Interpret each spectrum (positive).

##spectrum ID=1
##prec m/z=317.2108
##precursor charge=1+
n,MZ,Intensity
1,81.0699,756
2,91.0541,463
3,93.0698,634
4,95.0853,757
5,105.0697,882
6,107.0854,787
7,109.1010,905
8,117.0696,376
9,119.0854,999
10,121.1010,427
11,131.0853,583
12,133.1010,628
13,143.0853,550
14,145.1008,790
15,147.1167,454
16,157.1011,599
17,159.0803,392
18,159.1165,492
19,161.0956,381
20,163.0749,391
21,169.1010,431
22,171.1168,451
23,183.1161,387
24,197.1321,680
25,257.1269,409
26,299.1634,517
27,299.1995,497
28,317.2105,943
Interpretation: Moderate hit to 9-hydroxy-1,4a-dimethyl-7-propan-2-yl-2,3,4,9,10,10a-hexahydrophenanthrene-1-carboxylic acid, CC(C)c1ccc2c(c1)C(O)CC1C(C)(C(=O)O)CCCC21C; C20H28O3 as [M+H]+. The formula is firmer than the structure. Retention time: 8.0 min.
Peak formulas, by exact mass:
81.0699 C6H9+
91.0541 C7H7+
93.0698 C7H9+
95.0853 C7H11+
105.0697 C8H9+
107.0854 C8H11+
109.1010 C8H13+
117.0696 C9H9+
119.0854 C9H11+
121.1010 C9H13+
131.0853 C10H11+
133.1010 C10H13+
143.0853 C11H11+
145.1008 C11H13+
147.1167 C11H15+
157.1011 C12H13+
159.0803 C11H11O+
159.1165 C12H15+
161.0956 C11H13O+
169.1010 C13H13+
171.1168 C13H15+
183.1161 C14H15+
197.1321 C15H17+
317.2105 C20H29O3+ (precursor)

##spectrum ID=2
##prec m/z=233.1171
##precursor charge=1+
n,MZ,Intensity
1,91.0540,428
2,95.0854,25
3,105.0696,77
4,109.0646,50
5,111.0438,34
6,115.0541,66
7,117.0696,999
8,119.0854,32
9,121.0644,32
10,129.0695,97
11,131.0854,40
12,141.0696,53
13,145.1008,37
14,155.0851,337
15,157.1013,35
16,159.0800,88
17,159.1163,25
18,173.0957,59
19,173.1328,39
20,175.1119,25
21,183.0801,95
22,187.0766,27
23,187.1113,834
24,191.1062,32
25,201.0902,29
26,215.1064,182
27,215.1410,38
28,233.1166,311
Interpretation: Dihydrokavain, C14H16O3, [M+H]+, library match (level 2). SMILES C1(CCc2ccccc2)CC(OC)=CC(=O)O1. Retention time: 8.5 min.
Peak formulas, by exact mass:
91.0540 C7H7+ benzyl/tropylium
105.0696 C8H9+ (*CCc1ccccc1)
109.0646 C7H9O+
111.0438 C6H7O2+
115.0541 C9H7+
117.0696 C9H9+
121.0644 C8H9O+
129.0695 C10H9+
131.0854 C10H11+
141.0696 C11H9+ loss of C3H8O3
155.0851 C12H11+ loss of C2H6O3
157.1013 C12H13+ loss of C2H4O3
159.0800 C11H11O+ loss of C3H6O2
173.0957 C12H13O+ loss of C2H4O2
183.0801 C13H11O+ loss of CH6O2
187.1113 C13H15O+ loss of CH2O2
191.1062 C12H15O2+ loss of C2H2O
201.0902 C13H13O2+ loss of CH4O
215.1064 C14H15O2+ loss of H2O
233.1166 C14H17O3+ (precursor)

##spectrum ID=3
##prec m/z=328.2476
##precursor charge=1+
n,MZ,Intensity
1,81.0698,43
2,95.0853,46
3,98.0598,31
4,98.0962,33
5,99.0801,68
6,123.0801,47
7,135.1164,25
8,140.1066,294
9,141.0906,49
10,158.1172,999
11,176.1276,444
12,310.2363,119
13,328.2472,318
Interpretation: [M+H]+ of C18H33NO4; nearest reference CC(C)CC1NC(=O)CCCCCCCC(C)OC(=O)CC1O, or a close isomer. Retention time: 8.8 min.
Peak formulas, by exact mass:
123.0801 C8H11O+
135.1164 C10H15+
140.1066 C8H14NO+
158.1172 C8H16NO2+
176.1276 C8H18NO3+
310.2363 C18H32NO3+ loss of H2O
328.2472 C18H34NO4+ (precursor)

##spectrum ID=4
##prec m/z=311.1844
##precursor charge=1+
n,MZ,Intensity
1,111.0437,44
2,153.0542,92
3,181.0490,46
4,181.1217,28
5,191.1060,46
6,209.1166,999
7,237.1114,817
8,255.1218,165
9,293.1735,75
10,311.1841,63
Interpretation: Neutral formula C18H26NO2 ([M+Na]+); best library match pranolium, SMILES C(Oc1cccc2ccccc12)C(O)C[N+](C)(C)C(C)C. (Naphthalenes). Retention time: 9.2 min.
Peak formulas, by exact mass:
111.0437 C6H7O2+
181.1217 C11H17O2+
191.1060 C12H15O2+
209.1166 C13H16NNa+•
237.1114 C14H16NNaO+•
255.1218 C14H18NNaO2+•
311.1841 C18H26NNaO2+ (precursor)

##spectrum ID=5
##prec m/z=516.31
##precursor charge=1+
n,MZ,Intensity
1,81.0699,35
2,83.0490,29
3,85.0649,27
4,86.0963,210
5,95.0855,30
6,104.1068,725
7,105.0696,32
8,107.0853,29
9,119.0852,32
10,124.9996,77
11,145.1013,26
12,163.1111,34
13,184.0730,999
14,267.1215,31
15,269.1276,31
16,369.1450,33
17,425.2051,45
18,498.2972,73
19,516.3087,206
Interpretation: Fragments are those of a lysophosphatidylcholine. Mass fits LPC 18:4, C26H46NO7P, as [M+H]+. Retention time: 9.5 min.
Peak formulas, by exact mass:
86.0963 C5H12N+
104.1068 C5H14NO+
124.9996 C2H6O4P+
184.0730 C5H15NO4P+
498.2972 C26H45NO6P+ loss of H2O
516.3087 C26H47NO7P+ (precursor)

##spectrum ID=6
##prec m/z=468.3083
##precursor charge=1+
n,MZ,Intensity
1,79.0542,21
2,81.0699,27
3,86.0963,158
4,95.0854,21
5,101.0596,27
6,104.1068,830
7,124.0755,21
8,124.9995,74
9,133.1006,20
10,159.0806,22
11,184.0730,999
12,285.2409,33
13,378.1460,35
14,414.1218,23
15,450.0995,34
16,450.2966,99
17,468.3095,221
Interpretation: [M+H]+ of LPC 14:0, C22H46NO7P (rule-based lipid annotation). Retention time: 9.7 min.
Peak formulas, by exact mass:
86.0963 C5H12N+
104.1068 C5H14NO+
124.9995 C2H6O4P+
184.0730 C5H15NO4P+
450.2966 C22H45NO6P+ loss of H2O
468.3095 C22H47NO7P+ (precursor)

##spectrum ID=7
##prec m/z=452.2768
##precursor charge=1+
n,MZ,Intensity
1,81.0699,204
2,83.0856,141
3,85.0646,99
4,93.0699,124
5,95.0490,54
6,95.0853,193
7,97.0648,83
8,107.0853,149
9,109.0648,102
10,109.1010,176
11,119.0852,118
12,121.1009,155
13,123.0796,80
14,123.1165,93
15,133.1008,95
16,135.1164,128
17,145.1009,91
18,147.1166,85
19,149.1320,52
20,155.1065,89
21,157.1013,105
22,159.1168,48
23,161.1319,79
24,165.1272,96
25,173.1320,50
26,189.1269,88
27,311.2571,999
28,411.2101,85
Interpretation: [M+H]+ of LPE 16:1, C21H42NO7P (rule-based lipid annotation). Retention time: 9.7 min.
Peak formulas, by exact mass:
81.0699 C6H9+
83.0856 C6H11+
85.0646 C5H9O+
93.0699 C7H9+
95.0490 C6H7O+
95.0853 C7H11+
97.0648 C6H9O+
107.0853 C8H11+
109.0648 C7H9O+
109.1010 C8H13+
119.0852 C9H11+
121.1009 C9H13+
123.0796 C8H11O+
123.1165 C9H15+
133.1008 C10H13+
135.1164 C10H15+
145.1009 C11H13+
147.1166 C11H15+
149.1320 C11H17+
155.1065 C9H15O2+
157.1013 C12H13+
159.1168 C12H15+
161.1319 C12H17+
165.1272 C11H17O+
173.1320 C13H17+
189.1269 C13H17O+
311.2571 C19H35O3+

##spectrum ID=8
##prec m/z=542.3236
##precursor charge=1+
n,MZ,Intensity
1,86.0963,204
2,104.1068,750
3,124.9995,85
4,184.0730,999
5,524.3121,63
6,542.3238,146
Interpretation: lysophosphatidylcholine; LPC 20:5; C28H48NO7P; [M+H]+. Retention time: 9.8 min.
Peak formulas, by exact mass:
86.0963 C5H12N+
104.1068 C5H14NO+
124.9995 C2H6O4P+
184.0730 C5H15NO4P+
524.3121 C28H47NO6P+ loss of H2O
542.3238 C28H49NO7P+ (precursor)

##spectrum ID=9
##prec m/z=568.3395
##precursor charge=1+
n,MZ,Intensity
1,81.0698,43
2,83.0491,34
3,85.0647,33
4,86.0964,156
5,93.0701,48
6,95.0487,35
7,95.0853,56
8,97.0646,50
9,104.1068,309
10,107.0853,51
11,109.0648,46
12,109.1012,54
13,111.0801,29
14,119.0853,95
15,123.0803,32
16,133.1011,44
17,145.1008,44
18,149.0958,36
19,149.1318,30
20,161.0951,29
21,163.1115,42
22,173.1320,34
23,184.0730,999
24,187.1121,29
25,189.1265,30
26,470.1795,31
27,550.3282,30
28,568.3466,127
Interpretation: Level 3: LPC 22:6 | C30H50NO7P | [M+H]+. Retention time: 10.0 min.
Peak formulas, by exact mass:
81.0698 C6H9+
86.0964 C5H12N+
93.0701 C7H9+
95.0853 C7H11+
97.0646 C6H9O+
104.1068 C5H14NO+
107.0853 C8H11+
109.0648 C7H9O+
109.1012 C8H13+
119.0853 C9H11+
133.1011 C10H13+
145.1008 C11H13+
163.1115 C11H15O+
184.0730 C5H15NO4P+

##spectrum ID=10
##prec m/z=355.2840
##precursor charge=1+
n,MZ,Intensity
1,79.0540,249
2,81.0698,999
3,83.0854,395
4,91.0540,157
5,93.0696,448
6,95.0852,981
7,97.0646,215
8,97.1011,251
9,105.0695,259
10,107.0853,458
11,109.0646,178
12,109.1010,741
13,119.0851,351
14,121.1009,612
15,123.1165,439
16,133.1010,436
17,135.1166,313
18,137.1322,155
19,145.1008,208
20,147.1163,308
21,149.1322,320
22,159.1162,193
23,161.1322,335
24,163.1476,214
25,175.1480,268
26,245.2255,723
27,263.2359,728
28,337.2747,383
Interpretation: [M+H]+ of MG 18:2, C21H38O4; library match, given at the level the spectrum supports. Retention time: 10.1 min.
Peak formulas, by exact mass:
79.0540 C6H7+
81.0698 C6H9+
83.0854 C6H11+
91.0540 C7H7+
93.0696 C7H9+
95.0852 C7H11+
97.0646 C6H9O+
97.1011 C7H13+
105.0695 C8H9+
107.0853 C8H11+
109.1010 C8H13+
119.0851 C9H11+
121.1009 C9H13+
123.1165 C9H15+
133.1010 C10H13+
135.1166 C10H15+
137.1322 C10H17+
147.1163 C11H15+
149.1322 C11H17+
161.1322 C12H17+
163.1476 C12H19+
175.1480 C13H19+
245.2255 C18H29+
263.2359 C18H31O+ loss of C3H8O3

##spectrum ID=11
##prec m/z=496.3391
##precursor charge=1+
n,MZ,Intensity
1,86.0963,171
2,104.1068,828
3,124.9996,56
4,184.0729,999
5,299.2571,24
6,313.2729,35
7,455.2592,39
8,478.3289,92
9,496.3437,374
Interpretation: Lipid: LPC 16:0 (C24H50NO7P, [M+H]+). Retention time: 10.2 min.
Peak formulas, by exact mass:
86.0963 C5H12N+
104.1068 C5H14NO+
124.9996 C2H6O4P+
184.0729 C5H15NO4P+
478.3289 C24H49NO6P+ loss of H2O
496.3437 C24H51NO7P+ (precursor)

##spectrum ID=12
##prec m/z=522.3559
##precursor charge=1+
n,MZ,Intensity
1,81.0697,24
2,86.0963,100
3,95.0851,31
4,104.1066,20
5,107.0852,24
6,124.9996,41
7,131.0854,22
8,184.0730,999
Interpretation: LPC 18:1, C26H52NO7P, [M+H]+; lysophosphatidylcholine by its class-specific fragments. Retention time: 10.3 min.
Peak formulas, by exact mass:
86.0963 C5H12N+
124.9996 C2H6O4P+
184.0730 C5H15NO4P+

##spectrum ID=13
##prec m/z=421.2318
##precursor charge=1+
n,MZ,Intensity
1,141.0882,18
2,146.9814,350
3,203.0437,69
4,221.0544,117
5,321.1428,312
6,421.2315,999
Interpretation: [M+Na]+ of Tri(butoxyethyl)phosphate (C18H39O7P); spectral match. CCCCOCCOP(=O)(OCCOCCCC)OCCOCCCC. Belongs to Organic phosphoric acids and derivatives. Retention time: 10.4 min.
Peak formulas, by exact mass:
141.0882 C6H14NaO2+
146.9814 C2H5NaO4P+
203.0437 C6H13NaO4P+
221.0544 C6H15NaO5P+
321.1428 C12H27NaO6P+
421.2315 C18H39NaO7P+ (precursor)

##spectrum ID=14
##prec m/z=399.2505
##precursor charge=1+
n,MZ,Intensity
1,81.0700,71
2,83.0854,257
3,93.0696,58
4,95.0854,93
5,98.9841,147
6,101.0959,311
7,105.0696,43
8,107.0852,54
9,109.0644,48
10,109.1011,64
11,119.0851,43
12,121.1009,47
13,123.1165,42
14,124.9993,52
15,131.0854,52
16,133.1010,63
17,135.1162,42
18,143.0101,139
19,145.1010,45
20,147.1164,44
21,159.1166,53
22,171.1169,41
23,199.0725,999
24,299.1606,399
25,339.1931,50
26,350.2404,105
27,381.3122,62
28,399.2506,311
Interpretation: [M+H]+ of C18H39O7P. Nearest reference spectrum Tri(butoxyethyl)phosphate, CCCCOCCOP(=O)(OCCOCCCC)OCCOCCCC; the fit is partial, so an isomer is as likely. Retention time: 10.5 min.
Peak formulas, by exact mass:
83.0854 C6H11+
98.9841 H4O4P+
101.0959 C6H13O+
124.9993 C2H6O4P+
143.0101 C2H8O5P+
199.0725 C6H16O5P+
299.1606 C12H28O6P+
399.2506 C18H40O7P+ (precursor)

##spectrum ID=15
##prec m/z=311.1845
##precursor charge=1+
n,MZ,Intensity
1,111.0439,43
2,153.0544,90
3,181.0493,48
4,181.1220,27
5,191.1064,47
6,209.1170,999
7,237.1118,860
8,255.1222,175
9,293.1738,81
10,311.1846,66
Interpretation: Level 2: pranolium | C18H26NO2 | [M+Na]+ | CC(C)[N+](C)(C)CC(O)COc1cccc2ccccc12. Retention time: 10.7 min.
Peak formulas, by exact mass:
111.0439 C6H7O2+
181.1220 C11H17O2+
191.1064 C12H15O2+
209.1170 C13H16NNa+•
237.1118 C14H16NNaO+•
255.1222 C14H18NNaO2+•
311.1846 C18H26NNaO2+ (precursor)

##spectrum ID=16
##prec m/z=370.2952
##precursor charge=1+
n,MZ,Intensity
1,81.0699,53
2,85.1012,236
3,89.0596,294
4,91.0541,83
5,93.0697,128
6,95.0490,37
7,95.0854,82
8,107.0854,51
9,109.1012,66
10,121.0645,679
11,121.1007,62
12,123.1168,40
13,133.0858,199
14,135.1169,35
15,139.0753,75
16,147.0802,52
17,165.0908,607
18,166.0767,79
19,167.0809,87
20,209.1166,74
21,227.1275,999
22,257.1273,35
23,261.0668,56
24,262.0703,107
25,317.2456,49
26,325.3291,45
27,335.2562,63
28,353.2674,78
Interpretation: Level 3: C21H36O4 | [M+NH4]+ | MG 18:3 or isomer. Compound class: monoacylglycerol. Retention time: 10.7 min.
Peak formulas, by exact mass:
85.1012 C6H13+
93.0697 C7H9+
95.0490 C6H7O+
121.0645 C8H9O+
139.0753 C8H11O2+
147.0802 C10H11O+
165.0908 C10H13O2+
227.1275 C12H19O4+

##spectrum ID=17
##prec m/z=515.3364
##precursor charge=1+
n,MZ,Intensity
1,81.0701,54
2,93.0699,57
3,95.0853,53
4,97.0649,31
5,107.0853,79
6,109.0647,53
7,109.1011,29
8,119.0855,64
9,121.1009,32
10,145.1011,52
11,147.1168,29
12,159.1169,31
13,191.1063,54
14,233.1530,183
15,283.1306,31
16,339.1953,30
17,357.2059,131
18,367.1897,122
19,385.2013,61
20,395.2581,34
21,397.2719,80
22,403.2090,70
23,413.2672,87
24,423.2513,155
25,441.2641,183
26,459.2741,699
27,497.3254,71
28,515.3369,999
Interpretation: No annotation. Retention time: 10.7 min.

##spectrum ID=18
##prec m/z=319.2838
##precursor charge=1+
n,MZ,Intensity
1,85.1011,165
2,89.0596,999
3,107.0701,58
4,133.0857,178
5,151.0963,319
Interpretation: C18H38O4, seen as [M+H]+. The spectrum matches Triethylene Glycol Monododecyl Ether, CCCCCCCCCCCCOCCOCCOCCO (MSI level 2). The spectrum does not place double bonds or branches. Retention time: 10.9 min.
Peak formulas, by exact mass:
85.1011 C6H13+
107.0701 C4H11O3+
151.0963 C6H15O4+

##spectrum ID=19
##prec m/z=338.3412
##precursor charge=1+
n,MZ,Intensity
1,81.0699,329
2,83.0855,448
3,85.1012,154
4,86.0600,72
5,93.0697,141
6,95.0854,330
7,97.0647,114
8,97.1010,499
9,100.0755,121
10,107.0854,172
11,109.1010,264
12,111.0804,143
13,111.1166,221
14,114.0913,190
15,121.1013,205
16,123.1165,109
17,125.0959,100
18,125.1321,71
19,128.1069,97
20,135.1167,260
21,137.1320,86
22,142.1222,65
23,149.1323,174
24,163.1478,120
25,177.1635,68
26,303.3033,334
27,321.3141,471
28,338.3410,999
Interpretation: FA 22:1 amide, C22H43NO, [M+H]+ (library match). Class: fatty acid amide. Retention time: 11.4 min.
Peak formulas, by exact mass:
81.0699 C6H9+
83.0855 C6H11+
85.1012 C6H13+
86.0600 C4H8NO+
93.0697 C7H9+
95.0854 C7H11+
97.0647 C6H9O+
97.1010 C7H13+
100.0755 C5H10NO+
107.0854 C8H11+
109.1010 C8H13+
111.0804 C7H11O+
111.1166 C8H15+
114.0913 C6H12NO+
121.1013 C9H13+
123.1165 C9H15+
125.0959 C8H13O+
125.1321 C9H17+
128.1069 C7H14NO+
135.1167 C10H15+
137.1320 C10H17+
142.1222 C8H16NO+
149.1323 C11H17+
163.1478 C12H19+
177.1635 C13H21+
303.3033 C22H39+ loss of H2O + NH3
321.3141 C22H41O+ loss of NH3
338.3410 C22H44NO+ (precursor)

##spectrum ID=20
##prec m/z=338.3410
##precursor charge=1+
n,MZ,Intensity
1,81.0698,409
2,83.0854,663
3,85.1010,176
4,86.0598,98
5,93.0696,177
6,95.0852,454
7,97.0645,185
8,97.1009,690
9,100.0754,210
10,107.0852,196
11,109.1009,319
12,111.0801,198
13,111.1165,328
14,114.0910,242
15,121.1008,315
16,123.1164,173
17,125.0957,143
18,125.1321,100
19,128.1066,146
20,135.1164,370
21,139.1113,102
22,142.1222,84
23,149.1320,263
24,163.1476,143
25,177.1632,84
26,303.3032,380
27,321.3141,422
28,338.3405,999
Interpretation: [M+H]+ of FA 22:1 amide, C22H43NO; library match, given at the level the spectrum supports. (fatty acid amide). Retention time: 12.4 min.
Peak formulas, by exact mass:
81.0698 C6H9+
83.0854 C6H11+
85.1010 C6H13+
86.0598 C4H8NO+
93.0696 C7H9+
95.0852 C7H11+
97.0645 C6H9O+
97.1009 C7H13+
100.0754 C5H10NO+
107.0852 C8H11+
109.1009 C8H13+
111.0801 C7H11O+
111.1165 C8H15+
114.0910 C6H12NO+
121.1008 C9H13+
123.1164 C9H15+
125.0957 C8H13O+
125.1321 C9H17+
128.1066 C7H14NO+
135.1164 C10H15+
139.1113 C9H15O+
142.1222 C8H16NO+
149.1320 C11H17+
163.1476 C12H19+
177.1632 C13H21+
303.3032 C22H39+ loss of H2O + NH3
321.3141 C22H41O+ loss of NH3
338.3405 C22H44NO+ (precursor)

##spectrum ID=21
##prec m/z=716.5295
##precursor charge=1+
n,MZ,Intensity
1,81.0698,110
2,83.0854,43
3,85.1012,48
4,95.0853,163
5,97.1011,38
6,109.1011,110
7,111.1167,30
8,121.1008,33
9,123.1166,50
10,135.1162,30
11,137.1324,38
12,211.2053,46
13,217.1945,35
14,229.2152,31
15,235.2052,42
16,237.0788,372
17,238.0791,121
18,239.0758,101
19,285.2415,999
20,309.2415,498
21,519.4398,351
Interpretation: Precursor ion composition C39H74NO10+; no structure assigned. Retention time: 12.6 min.
Peak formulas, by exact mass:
81.0698 C6H9+
83.0854 C6H11+
85.1012 C6H13+
95.0853 C7H11+
109.1011 C8H13+
123.1166 C9H15+
211.2053 C14H27O+
235.2052 C16H27O+
237.0788 C15H11NO2+•
239.0758 C8H15O8+
285.2415 C17H33O3+
309.2415 C19H33O3+
519.4398 C33H59O4+

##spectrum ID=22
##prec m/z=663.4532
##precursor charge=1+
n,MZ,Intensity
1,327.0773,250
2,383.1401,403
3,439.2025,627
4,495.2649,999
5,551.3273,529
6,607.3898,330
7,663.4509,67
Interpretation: C42H63O4P, seen as [M+H]+. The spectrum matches Tris(2,4-di-tert-butylphenyl)phosphate, c1c(C(C)(C)C)ccc(OP(=O)(Oc2ccc(C(C)(C)C)cc2C(C)(C)C)Oc2ccc(C(C)(C)C)cc2C(C)(C)C)c1C(C)(C)C (MSI level 2). Retention time: 13.0 min.
Peak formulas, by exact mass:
383.1401 C22H24O4P+
439.2025 C26H32O4P+
495.2649 C30H40O4P+
551.3273 C34H48O4P+
607.3898 C38H56O4P+ loss of C4H8
663.4509 C42H64O4P+ (precursor)

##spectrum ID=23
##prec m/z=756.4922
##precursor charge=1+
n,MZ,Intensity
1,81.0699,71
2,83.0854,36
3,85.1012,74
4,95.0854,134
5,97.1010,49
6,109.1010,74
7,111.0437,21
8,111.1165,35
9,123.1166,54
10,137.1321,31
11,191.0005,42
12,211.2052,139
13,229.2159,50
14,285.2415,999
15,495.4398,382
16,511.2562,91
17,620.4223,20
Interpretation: sulfoquinovosyldiacylglycerol; SQDG 14:0_14:0; C37H70O12S; [M+NH4]+. Retention time: 13.0 min.
Peak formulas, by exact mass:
81.0699 C6H9+
85.1012 C6H13+
95.0854 C7H11+
97.1010 C7H13+
109.1010 C8H13+
123.1166 C9H15+
191.0005 C6H7O5S+
211.2052 C14H27O+
229.2159 C14H29O2+
285.2415 C17H33O3+
495.4398 C31H59O4+
511.2562 C23H43O10S+
